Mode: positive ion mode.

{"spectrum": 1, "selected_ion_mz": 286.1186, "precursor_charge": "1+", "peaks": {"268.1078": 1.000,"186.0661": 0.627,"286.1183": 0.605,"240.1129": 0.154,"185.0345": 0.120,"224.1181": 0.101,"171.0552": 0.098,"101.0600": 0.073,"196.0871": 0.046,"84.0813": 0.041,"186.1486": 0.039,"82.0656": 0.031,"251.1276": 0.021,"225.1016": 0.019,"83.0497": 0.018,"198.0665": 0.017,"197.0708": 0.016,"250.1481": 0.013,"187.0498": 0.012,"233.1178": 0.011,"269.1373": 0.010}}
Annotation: The ion is C15H16N3O3+. RT = 5.1 min.
Peaks: 286.1183 precursor; 268.1078 C15H14N3O2+ (loss of H2O); 240.1129 C14H14N3O+ (loss of CH2O2); 224.1181 C14H14N3+ (loss of CH2O3); 196.0871 C12H10N3+ (loss of C3H6O3); 186.0661 C10H8N3O+; 171.0552 C10H7N2O+; 101.0600 C5H9O2+; 84.0813 C5H10N+

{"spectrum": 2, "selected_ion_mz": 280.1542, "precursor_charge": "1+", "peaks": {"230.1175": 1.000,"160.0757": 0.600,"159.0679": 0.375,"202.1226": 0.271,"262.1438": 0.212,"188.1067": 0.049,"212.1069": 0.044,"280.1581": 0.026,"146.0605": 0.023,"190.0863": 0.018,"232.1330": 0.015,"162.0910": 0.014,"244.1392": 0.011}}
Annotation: The ion is C15H22NO4+. RT = 5.1 min.
Peaks: 280.1581 precursor; 262.1438 C15H20NO3+ (loss of H2O); 230.1175 C14H16NO2+ (loss of CH6O2); 212.1069 C14H14NO+ (loss of CH8O3); 202.1226 C13H16NO+ (loss of C2H6O3); 188.1067 C12H14NO+ (loss of C3H8O3); 160.0757 C10H10NO+; 159.0679 C10H9NO+•

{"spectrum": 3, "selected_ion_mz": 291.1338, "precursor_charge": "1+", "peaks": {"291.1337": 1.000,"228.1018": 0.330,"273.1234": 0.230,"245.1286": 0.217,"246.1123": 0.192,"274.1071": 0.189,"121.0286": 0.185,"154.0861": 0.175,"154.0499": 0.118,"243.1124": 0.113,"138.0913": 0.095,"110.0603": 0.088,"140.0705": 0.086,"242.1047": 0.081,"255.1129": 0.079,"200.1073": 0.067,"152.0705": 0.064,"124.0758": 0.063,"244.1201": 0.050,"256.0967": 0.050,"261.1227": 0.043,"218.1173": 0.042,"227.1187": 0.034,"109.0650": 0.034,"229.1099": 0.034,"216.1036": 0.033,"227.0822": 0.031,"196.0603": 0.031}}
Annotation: Ion C15H19N2O4+, likely [M+H]+ of C15H18N2O4; structure open. RT = 5.1 min.
Peaks: 291.1337 precursor; 274.1071 C15H16NO4+ (loss of NH3); 273.1234 C15H17N2O3+ (loss of H2O); 256.0967 C15H14NO3+ (loss of H2O + NH3); 255.1129 C15H15N2O2+ (loss of 2 H2O); 246.1123 C14H16NO3+ (loss of CH3NO); 245.1286 C14H17N2O2+ (loss of CH2O2); 243.1124 C14H15N2O2+ (loss of CH4O2); 242.1047 C14H14N2O2+•; 229.1099 C14H15NO2+•; 228.1018 C14H14NO2+ (loss of CH5NO2); 227.1187 C14H15N2O+ (loss of CH2O2 + H2O); 227.0822 C13H11N2O2+ (loss of C2H8O2); 218.1173 C13H16NO2+ (loss of C2H3NO2); 200.1073 C13H14NO+ (loss of C2H5NO3); 196.0603 C9H10NO4+ (loss of C6H9N); 154.0861 C8H12NO2+; 154.0499 C7H8NO3+; 152.0705 C8H10NO2+; 140.0705 C7H10NO2+; 138.0913 C8H12NO+; 124.0758 C7H10NO+; 121.0286 C7H5O2+; 110.0603 C6H8NO+; 109.0650 C7H9O+

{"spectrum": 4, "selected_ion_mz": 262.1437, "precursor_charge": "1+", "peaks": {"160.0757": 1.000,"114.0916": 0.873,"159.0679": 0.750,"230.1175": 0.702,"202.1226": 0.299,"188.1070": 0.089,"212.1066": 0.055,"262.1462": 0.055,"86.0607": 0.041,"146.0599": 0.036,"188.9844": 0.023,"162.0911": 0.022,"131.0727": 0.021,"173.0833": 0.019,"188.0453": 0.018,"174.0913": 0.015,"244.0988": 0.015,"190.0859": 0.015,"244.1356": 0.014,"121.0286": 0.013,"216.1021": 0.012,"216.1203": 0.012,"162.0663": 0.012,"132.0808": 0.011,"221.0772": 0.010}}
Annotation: The ion is C15H20NO3+. RT = 5.1 min.
Peaks: 262.1462 precursor; 230.1175 C14H16NO2+ (loss of CH4O); 212.1066 C14H14NO+ (loss of CH6O2); 202.1226 C13H16NO+ (loss of C2H4O2); 188.1070 C12H14NO+ (loss of C3H6O2); 160.0757 C10H10NO+; 159.0679 C10H9NO+•; 114.0916 C6H12NO+; 86.0607 C4H8NO+

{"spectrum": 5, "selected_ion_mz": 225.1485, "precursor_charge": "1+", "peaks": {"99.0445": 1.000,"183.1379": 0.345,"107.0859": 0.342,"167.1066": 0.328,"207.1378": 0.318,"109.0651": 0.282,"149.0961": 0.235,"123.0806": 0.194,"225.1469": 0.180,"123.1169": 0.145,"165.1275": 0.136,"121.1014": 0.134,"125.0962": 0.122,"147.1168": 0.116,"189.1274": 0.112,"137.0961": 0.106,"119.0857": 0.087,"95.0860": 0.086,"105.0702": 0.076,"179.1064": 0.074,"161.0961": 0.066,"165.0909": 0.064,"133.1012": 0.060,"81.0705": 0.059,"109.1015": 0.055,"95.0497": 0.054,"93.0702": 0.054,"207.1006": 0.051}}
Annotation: Ion C13H21O3+, likely [M+H]+ of C13H20O3; structure open. RT = 5.1 min.
Peaks: 225.1469 precursor; 207.1378 C13H19O2+ (loss of H2O); 189.1274 C13H17O+ (loss of 2 H2O); 183.1379 C11H19O2+ (loss of C2H2O); 179.1064 C11H15O2+ (loss of C2H6O); 167.1066 C10H15O2+ (loss of C3H6O); 165.1275 C11H17O+ (loss of C2H4O2); 165.0909 C10H13O2+ (loss of C3H8O); 161.0961 C11H13O+ (loss of C2H8O2); 149.0961 C10H13O+ (loss of C3H8O2); 147.1168 C11H15+ (loss of C2H6O3); 137.0961 C9H13O+ (loss of C4H8O2); 133.1012 C10H13+ (loss of C3H8O3); 125.0962 C8H13O+; 123.1169 C9H15+; 123.0806 C8H11O+; 121.1014 C9H13+; 119.0857 C9H11+; 109.1015 C8H13+; 109.0651 C7H9O+; 107.0859 C8H11+; 105.0702 C8H9+; 99.0445 C5H7O2+; 95.0860 C7H11+; 95.0497 C6H7O+; 93.0702 C7H9+; 81.0705 C6H9+

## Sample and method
Source given for the study: environmental samples
MS platform: Q Exactive
Preparation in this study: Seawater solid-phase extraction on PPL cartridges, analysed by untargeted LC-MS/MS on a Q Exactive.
Extract: PPL solid-phase extraction
Material: coastal sea water DOM
Dataset: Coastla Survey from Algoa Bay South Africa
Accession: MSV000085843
